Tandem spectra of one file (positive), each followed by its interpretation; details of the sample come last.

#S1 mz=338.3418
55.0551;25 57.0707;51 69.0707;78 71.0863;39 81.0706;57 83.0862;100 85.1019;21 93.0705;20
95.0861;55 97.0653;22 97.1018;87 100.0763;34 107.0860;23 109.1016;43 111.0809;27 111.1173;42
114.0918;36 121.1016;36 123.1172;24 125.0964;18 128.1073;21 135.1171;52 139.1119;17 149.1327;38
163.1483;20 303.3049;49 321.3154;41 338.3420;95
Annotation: FA 22:1 amide, C22H43NO, [M+H]+ (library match). It comes off at 1.5 min. Collision energy 35.
Assigned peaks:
338.3420 = C22H44NO+ (precursor)
321.3154 = C22H41O+ loss of NH3
303.3049 = C22H39+ loss of H2O + NH3
163.1483 = C12H19+ loss of C10H25NO
149.1327 = C11H17+ loss of C11H27NO
139.1119 = C9H15O+ loss of C13H29N
135.1171 = C10H15+
128.1073 = C7H14NO+
125.0964 = C8H13O+
123.1172 = C9H15+
121.1016 = C9H13+
114.0918 = C6H12NO+
111.1173 = C8H15+
111.0809 = C7H11O+
109.1016 = C8H13+
107.0860 = C8H11+
100.0763 = C5H10NO+
97.1018 = C7H13+
97.0653 = C6H9O+
95.0861 = C7H11+
93.0705 = C7H9+
85.1019 = C6H13+
83.0862 = C6H11+
81.0706 = C6H9+
71.0863 = C5H11+
69.0707 = C5H9+
57.0707 = C4H9+
55.0551 = C4H7+

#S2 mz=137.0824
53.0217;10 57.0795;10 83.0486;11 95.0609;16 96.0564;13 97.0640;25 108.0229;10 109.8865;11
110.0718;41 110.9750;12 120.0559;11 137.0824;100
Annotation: Composition C6H9N4+; not identified further. It comes off at 1.5 min. Collision energy 35.
Assigned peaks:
137.0824 = C6H9N4+ (precursor)
120.0559 = C6H6N3+ loss of NH3
110.0718 = C5H8N3+ loss of HCN
96.0564 = C4H6N3+ loss of C2H3N
95.0609 = C5H7N2+ loss of CH2N2

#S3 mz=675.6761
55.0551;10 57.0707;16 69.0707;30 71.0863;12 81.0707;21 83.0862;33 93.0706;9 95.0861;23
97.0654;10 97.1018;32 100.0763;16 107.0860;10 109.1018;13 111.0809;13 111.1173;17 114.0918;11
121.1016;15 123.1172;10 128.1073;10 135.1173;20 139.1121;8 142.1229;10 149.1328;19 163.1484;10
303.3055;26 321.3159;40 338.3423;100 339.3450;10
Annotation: Composition C44H87N2O2+; not identified further. Class: Fatty Acyls. It comes off at 1.5 min. Collision energy 35.
Assigned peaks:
338.3423 = C22H44NO+
321.3159 = C22H41O+
303.3055 = C22H39+
163.1484 = C12H19+
149.1328 = C11H17+
142.1229 = C8H16NO+
139.1121 = C9H15O+
135.1173 = C10H15+
128.1073 = C7H14NO+
123.1172 = C9H15+
121.1016 = C9H13+
114.0918 = C6H12NO+
111.1173 = C8H15+
111.0809 = C7H11O+
109.1018 = C8H13+
107.0860 = C8H11+
100.0763 = C5H10NO+
97.1018 = C7H13+
97.0654 = C6H9O+
95.0861 = C7H11+
93.0706 = C7H9+
83.0862 = C6H11+
81.0707 = C6H9+
71.0863 = C5H11+
69.0707 = C5H9+
57.0707 = C4H9+
55.0551 = C4H7+

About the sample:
Source: Bacteroides thetaiotaomicron
MS platform: Thermo Q-Exactive HF
Study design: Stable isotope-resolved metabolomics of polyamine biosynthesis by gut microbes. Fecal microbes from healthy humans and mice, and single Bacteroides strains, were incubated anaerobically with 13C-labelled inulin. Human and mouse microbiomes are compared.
Treatment: 13C-labelled inulin tracer
Strain: ATCC 29148
Time: 24 h
Method: HILIC-HRMS
Material: microbial cells
Study: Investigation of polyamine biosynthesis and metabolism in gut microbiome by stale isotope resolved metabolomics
